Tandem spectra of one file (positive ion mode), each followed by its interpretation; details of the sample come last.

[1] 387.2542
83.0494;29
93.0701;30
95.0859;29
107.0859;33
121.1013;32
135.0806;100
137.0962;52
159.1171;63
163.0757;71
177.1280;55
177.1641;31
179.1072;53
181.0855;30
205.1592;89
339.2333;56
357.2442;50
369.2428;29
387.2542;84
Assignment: The ion is C24H35O4+. (p = 0.99). RT = 2.8 min.
Peak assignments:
83.0494 = C5H7O+
93.0701 = C7H9+
95.0859 = C7H11+
107.0859 = C8H11+
135.0806 = C9H11O+
137.0962 = C9H13O+
159.1171 = C12H15+
163.0757 = C10H11O2+
177.1280 = C12H17O+
177.1641 = C13H21+
179.1072 = C11H15O2+
181.0855 = C10H13O3+
205.1592 = C14H21O+
339.2333 = C23H31O2+ (loss of CH4O2)
357.2442 = C23H33O3+ (loss of CH2O)
369.2428 = C24H33O3+ (loss of H2O)
387.2542 = precursor

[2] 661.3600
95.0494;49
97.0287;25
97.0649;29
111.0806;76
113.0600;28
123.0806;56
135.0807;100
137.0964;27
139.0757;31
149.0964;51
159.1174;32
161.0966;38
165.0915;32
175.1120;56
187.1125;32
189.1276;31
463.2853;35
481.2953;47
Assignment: The ion is C36H53O11+. Class: Steroids and steroid derivatives. (p = 0.99). RT = 2.9 min.
Peak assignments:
95.0494 = C6H7O+
97.0287 = C5H5O2+
97.0649 = C6H9O+
111.0806 = C7H11O+
113.0600 = C6H9O2+
123.0806 = C8H11O+
135.0807 = C9H11O+
137.0964 = C9H13O+
139.0757 = C8H11O2+
149.0964 = C10H13O+
159.1174 = C12H15+
161.0966 = C11H13O+
165.0915 = C10H13O2+
175.1120 = C12H15O+
187.1125 = C13H15O+
189.1276 = C13H17O+
463.2853 = C30H39O4+
481.2953 = C30H41O5+

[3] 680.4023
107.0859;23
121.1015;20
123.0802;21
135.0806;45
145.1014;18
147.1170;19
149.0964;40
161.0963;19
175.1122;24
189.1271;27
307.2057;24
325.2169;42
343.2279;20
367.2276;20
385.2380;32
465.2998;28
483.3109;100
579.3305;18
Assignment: Likely formula C36H54O11 ([M+NH4]+, ion C36H58NO11+). Class: Steroids and steroid derivatives. (p = 0.91). RT = 2.9 min.
Peak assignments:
107.0859 = C8H11+
123.0802 = C8H11O+
135.0806 = C9H11O+
145.1014 = C11H13+
147.1170 = C11H15+
149.0964 = C10H13O+
161.0963 = C11H13O+
175.1122 = C12H15O+
189.1271 = C13H17O+
307.2057 = C22H27O+
325.2169 = C22H29O2+
343.2279 = C22H31O3+
367.2276 = C24H31O3+
385.2380 = C24H33O4+
483.3109 = C30H43O5+
579.3305 = C35H47O7+

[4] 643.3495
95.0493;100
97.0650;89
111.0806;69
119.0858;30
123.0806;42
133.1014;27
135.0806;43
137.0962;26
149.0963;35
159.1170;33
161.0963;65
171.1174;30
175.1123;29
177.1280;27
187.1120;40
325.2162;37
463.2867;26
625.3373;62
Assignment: The ion is C36H51O10+. (p = 0.94). RT = 2.9 min.
Peak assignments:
95.0493 = C6H7O+
97.0650 = C6H9O+
111.0806 = C7H11O+
119.0858 = C9H11+
123.0806 = C8H11O+
133.1014 = C10H13+
135.0806 = C9H11O+
137.0962 = C9H13O+
149.0963 = C10H13O+
159.1170 = C12H15+
161.0963 = C11H13O+
171.1174 = C13H15+
175.1123 = C12H15O+
177.1280 = C12H17O+
187.1120 = C13H15O+
325.2162 = C22H29O2+
463.2867 = C30H39O4+
625.3373 = C36H49O9+ (loss of H2O)

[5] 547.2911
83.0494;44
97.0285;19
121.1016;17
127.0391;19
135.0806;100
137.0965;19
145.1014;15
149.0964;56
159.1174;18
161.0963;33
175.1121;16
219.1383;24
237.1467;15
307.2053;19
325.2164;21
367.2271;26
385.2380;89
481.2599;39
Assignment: The ion is C30H43O9+. Class: Steroids and steroid derivatives. (p = 0.97). RT = 2.9 min.
Peak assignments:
83.0494 = C5H7O+
97.0285 = C5H5O2+
127.0391 = C6H7O3+
135.0806 = C9H11O+
137.0965 = C9H13O+
145.1014 = C11H13+
149.0964 = C10H13O+
159.1174 = C12H15+
161.0963 = C11H13O+
175.1121 = C12H15O+
219.1383 = C14H19O2+
307.2053 = C22H27O+
325.2164 = C22H29O2+
367.2271 = C24H31O3+
385.2380 = C24H33O4+
481.2599 = C29H37O6+ (loss of CH6O3)

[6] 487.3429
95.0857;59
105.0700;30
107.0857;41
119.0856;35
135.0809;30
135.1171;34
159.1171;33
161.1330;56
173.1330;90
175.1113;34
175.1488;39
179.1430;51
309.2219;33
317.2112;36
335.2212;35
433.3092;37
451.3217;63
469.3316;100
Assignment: The ion is C30H47O5+. (p = 1.00). RT = 2.9 min.
Peak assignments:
95.0857 = C7H11+
105.0700 = C8H9+
107.0857 = C8H11+
119.0856 = C9H11+
135.0809 = C9H11O+
135.1171 = C10H15+
159.1171 = C12H15+
161.1330 = C12H17+
173.1330 = C13H17+
175.1113 = C12H15O+
175.1488 = C13H19+
179.1430 = C12H19O+
309.2219 = C22H29O+
317.2112 = C20H29O3+
335.2212 = C20H31O4+
433.3092 = C30H41O2+ (loss of 3 H2O)
451.3217 = C30H43O3+ (loss of 2 H2O)
469.3316 = C30H45O4+ (loss of H2O)

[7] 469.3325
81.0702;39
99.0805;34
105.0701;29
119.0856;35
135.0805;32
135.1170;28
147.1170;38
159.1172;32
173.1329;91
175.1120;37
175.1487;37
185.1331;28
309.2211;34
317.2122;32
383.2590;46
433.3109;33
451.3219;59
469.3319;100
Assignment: The ion is C30H45O4+. (p = 1.00) Possibly an in-source product of scan 6. RT = 2.9 min.
Peak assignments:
81.0702 = C6H9+
99.0805 = C6H11O+
105.0701 = C8H9+
119.0856 = C9H11+
135.0805 = C9H11O+
135.1170 = C10H15+
147.1170 = C11H15+
159.1172 = C12H15+
173.1329 = C13H17+
175.1120 = C12H15O+
175.1487 = C13H19+
185.1331 = C14H17+
309.2211 = C22H29O+
317.2122 = C20H29O3+
383.2590 = C25H35O3+ (loss of C5H10O)
433.3109 = C30H41O2+ (loss of 2 H2O)
451.3219 = C30H43O3+ (loss of H2O)
469.3319 = precursor

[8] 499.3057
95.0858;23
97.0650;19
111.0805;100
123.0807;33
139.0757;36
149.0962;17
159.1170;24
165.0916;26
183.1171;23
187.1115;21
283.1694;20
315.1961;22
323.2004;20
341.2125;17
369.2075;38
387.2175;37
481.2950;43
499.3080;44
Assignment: The ion is C30H43O6+. Class: Steroids and steroid derivatives. (p = 1.00). RT = 3.0 min.
Peak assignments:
95.0858 = C7H11+
97.0650 = C6H9O+
111.0805 = C7H11O+
123.0807 = C8H11O+
139.0757 = C8H11O2+
149.0962 = C10H13O+
159.1170 = C12H15+
165.0916 = C10H13O2+
183.1171 = C14H15+
187.1115 = C13H15O+
283.1694 = C19H23O2+
315.1961 = C20H27O3+
323.2004 = C22H27O2+
341.2125 = C22H29O3+
369.2075 = C23H29O4+
387.2175 = C23H31O5+
481.2950 = C30H41O5+ (loss of H2O)
499.3080 = precursor

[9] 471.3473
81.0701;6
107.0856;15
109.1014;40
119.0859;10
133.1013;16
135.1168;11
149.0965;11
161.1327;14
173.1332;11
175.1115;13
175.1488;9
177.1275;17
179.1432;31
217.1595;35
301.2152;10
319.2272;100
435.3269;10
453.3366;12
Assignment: The ion is C30H47O4+. (p = 1.00). RT = 3.0 min.
Peak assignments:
81.0701 = C6H9+
107.0856 = C8H11+
109.1014 = C8H13+
119.0859 = C9H11+
133.1013 = C10H13+
135.1168 = C10H15+
149.0965 = C10H13O+
161.1327 = C12H17+
173.1332 = C13H17+
175.1115 = C12H15O+
175.1488 = C13H19+
177.1275 = C12H17O+
179.1432 = C12H19O+
217.1595 = C15H21O+
319.2272 = C20H31O3+
435.3269 = C30H43O2+ (loss of 2 H2O)
453.3366 = C30H45O3+ (loss of H2O)

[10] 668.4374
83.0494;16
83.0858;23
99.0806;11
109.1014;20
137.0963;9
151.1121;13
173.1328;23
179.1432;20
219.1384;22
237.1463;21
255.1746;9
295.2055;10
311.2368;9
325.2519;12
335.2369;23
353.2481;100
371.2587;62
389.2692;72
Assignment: Likely formula C36H58O10 ([M+NH4]+, ion C36H62NO10+). (p = 0.90). RT = 3.0 min.
Peak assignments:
83.0494 = C5H7O+
83.0858 = C6H11+
99.0806 = C6H11O+
109.1014 = C8H13+
137.0963 = C9H13O+
151.1121 = C10H15O+
173.1328 = C13H17+
179.1432 = C12H19O+
219.1384 = C14H19O2+
255.1746 = C18H23O+
295.2055 = C21H27O+
311.2368 = C22H31O+
325.2519 = C23H33O+
335.2369 = C24H31O+
353.2481 = C24H33O2+
371.2587 = C24H35O3+
389.2692 = C24H37O4+

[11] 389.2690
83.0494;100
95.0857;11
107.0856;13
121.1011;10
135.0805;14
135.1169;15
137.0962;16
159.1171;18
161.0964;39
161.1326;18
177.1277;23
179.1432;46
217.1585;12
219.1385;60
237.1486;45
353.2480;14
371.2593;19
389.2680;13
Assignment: The ion is C24H37O4+. (p = 0.99). RT = 3.0 min.
Peak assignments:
83.0494 = C5H7O+
95.0857 = C7H11+
107.0856 = C8H11+
135.0805 = C9H11O+
135.1169 = C10H15+
137.0962 = C9H13O+
159.1171 = C12H15+
161.0964 = C11H13O+
161.1326 = C12H17+
177.1277 = C12H17O+
179.1432 = C12H19O+
217.1585 = C15H21O+
219.1385 = C14H19O2+
237.1486 = C14H21O3+
353.2480 = C24H33O2+ (loss of 2 H2O)
371.2593 = C24H35O3+ (loss of H2O)
389.2680 = precursor

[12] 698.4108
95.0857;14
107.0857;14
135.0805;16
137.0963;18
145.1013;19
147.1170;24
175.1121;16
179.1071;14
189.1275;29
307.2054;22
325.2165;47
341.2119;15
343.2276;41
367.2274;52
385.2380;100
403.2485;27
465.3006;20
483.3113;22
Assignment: Likely formula C36H56O12 ([M+NH4]+, ion C36H60NO12+). Class: Steroids and steroid derivatives. (p = 1.00). RT = 3.0 min.
Possible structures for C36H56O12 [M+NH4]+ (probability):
CC(C)(O)C=CC(O)C(C)(O)C1C(O)CC2(C)C3CC=C4C(CC(OC5OC(CO)C(O)C(O)C5O)C(=O)C4(C)C)C3(C)C(=O)CC12C (in silico), p=0.11
CC1(C)C(=O)C(OC2OC(CO)C(O)C(O)C2O)CC2C1=CCC1C2(C)C(=O)CC2(C)C(C3(C)OC(C(C)(C)O)CC3O)C(O)CC12C, p=0.06
CC(=CC1CC(C)(O)C2C(CC3(C)C4C(O)C=C5C(CC(OC6OC(CO)C(O)C(O)C6O)C(O)C5(C)C)C4(C)C(=O)CC23C)O1)CO, p=0.04
none of these, p=0.79
Peak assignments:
95.0857 = C7H11+
107.0857 = C8H11+
135.0805 = C9H11O+
137.0963 = C9H13O+
145.1013 = C11H13+
147.1170 = C11H15+
175.1121 = C12H15O+
179.1071 = C11H15O2+
189.1275 = C13H17O+
307.2054 = C22H27O+
325.2165 = C22H29O2+
341.2119 = C22H29O3+
343.2276 = C22H31O3+
367.2274 = C24H31O3+
385.2380 = C24H33O4+
403.2485 = C24H35O5+

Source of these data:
Species: Cucumis melo
Mass spectrometer: Q Exactive
Study design: Melon (Cucumis melo) seeds were inoculated with Bacillus and Pseudomonas strains and the roots sampled after 5 days to study promotion of seed germination. Wild-type, biosynthetic and biofilm mutant strains and a triple mutant were compared with uninoculated controls along root positions.
Preparation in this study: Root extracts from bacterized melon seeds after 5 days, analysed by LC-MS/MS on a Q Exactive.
Material: seed root
Treatment: uninoculated control
Time: 5 days
Setting: root position: inicio
Study: Bacterized roots 3
Tags: bacterial interactions
